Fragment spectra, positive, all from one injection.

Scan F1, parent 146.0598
118.065 : 999 C8H8N+ / 146.060 : 421 precursor / 100.112 : 384 /
123.964 : 140 / 119.068 : 95 / 101.116 : 50
Best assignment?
The ion is C9H8NO+. Class: Indoles and derivatives. Estimated probability 1.00. Observed at 173 s.

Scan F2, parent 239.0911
193.086 : 999 C11H13O3+ / 179.070 : 949 C10H11O3+ / 239.091 : 351 precursor /
194.089 : 133 / 221.080 : 127 C12H13O4+ / 180.073 : 126 /
165.054 : 55 C9H9O3+
Annotation?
Ion C12H15O5+, likely [M+H]+ of C12H14O5; structure open. Estimated probability 0.79. Observed at 170 s.
Structure candidates for C12H14O5 [M+H]+, most likely first: 40% 3-carboxy-4-methyl-5-propylene-2-furanpropanoic acid, CC=Cc1oc(CCC(=O)O)c(C(=O)O)c1C; 5% 3,4-dimethyl-5-carboxyethyl-2-furanacrylic acid, Cc1c(C=CC(=O)O)oc(CCC(=O)O)c1C; 55% something else

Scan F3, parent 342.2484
89.060 : 999 C4H9O2+ / 59.050 : 574 C3H7O+ / 103.076 : 400 C5H11O2+ /
80.948 : 399 / 133.086 : 381 C6H13O3+ / 147.101 : 303 C7H15O3+ /
90.977 : 217 / 325.222 : 195 C15H33O7+ / 163.075 : 151 C10H11O2+ /
105.034 : 149 C7H5O+ / 129.915 : 81 / 101.060 : 77 C5H9O2+ /
191.128 : 75 / 326.227 : 74 / 205.144 : 73 /
71.095 : 71 / 171.806 : 70 / 173.944 : 67
Which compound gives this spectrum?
Ion C15H36NO7+, likely [M+NH4]+ of C15H32O7; structure open. Class: Organooxygen compounds. Estimated probability 0.95. Observed at 163 s.
Structure candidates for C15H32O7 [M+NH4]+, most likely first: 11% CCOCCOCCOCCOCCOCCOCCOC; 8% COCCOCCCOCCOCCOCCOCCOC (in silico); 3% OCCCOCCCOCCCOCCOCCOCCO (in silico); 78% something else

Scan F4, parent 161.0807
101.060 : 999 C5H9O2+ / 129.055 : 435 C6H9O3+ / 59.050 : 171 C3H7O+ /
138.034 : 106 / 102.063 : 73 / 84.960 : 45
What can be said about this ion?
Ion C7H13O4+, likely [M+H]+ of C7H12O4; structure open. Estimated probability 1.00. Observed at 162 s.
Structure candidates for C7H12O4 [M+H]+, most likely first: 37% Dimethyl glutarate, COC(=O)CCCC(=O)OC; 4% Methyl hexanedioate, COC(=O)CCCCC(=O)O; 3% dimethyl 2-methylbutanedioate, COC(=O)CC(C)C(=O)OC; 56% something else

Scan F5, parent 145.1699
100.112 : 999 C6H14N+ / 121.966 : 404 / 122.019 : 167 /
123.964 : 125 / 84.960 : 104 / 101.116 : 99 /
103.956 : 87 / 72.081 : 79 C4H10N+ / 62.930 : 69 /
118.065 : 69 / 58.066 : 65 C3H8N+ / 105.954 : 64 /
100.076 : 62
What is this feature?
Ion C8H21N2+, likely [M+H]+ of C8H20N2; structure open. Class: Organonitrogen compounds. Estimated probability 0.91. Observed at 175 s.
Structure candidates for C8H20N2 [M+H]+, most likely first: 27% N,N'-diethylbutane-1,4-diamine, CCNCCCCNCC; 73% something else

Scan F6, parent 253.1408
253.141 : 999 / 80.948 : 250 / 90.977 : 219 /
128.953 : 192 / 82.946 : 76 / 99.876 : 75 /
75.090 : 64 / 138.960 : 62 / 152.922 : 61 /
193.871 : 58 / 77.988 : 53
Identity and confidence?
Not annotated. Observed at 169 s.

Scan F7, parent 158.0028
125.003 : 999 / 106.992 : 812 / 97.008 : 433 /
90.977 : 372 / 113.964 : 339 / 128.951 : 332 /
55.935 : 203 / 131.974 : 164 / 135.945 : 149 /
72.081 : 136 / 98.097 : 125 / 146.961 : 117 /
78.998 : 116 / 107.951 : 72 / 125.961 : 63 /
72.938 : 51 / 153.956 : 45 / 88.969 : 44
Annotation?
Not annotated. Observed at 187 s.

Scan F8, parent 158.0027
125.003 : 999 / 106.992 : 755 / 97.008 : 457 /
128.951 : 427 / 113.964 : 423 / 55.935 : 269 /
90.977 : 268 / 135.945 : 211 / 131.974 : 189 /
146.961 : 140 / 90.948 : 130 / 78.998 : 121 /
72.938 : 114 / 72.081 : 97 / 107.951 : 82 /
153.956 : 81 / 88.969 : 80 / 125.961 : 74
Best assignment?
Unknown. Observed at 163 s.

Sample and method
Species: Homo sapiens
Acquired on: Q Exactive
Material: blood plasma
Title: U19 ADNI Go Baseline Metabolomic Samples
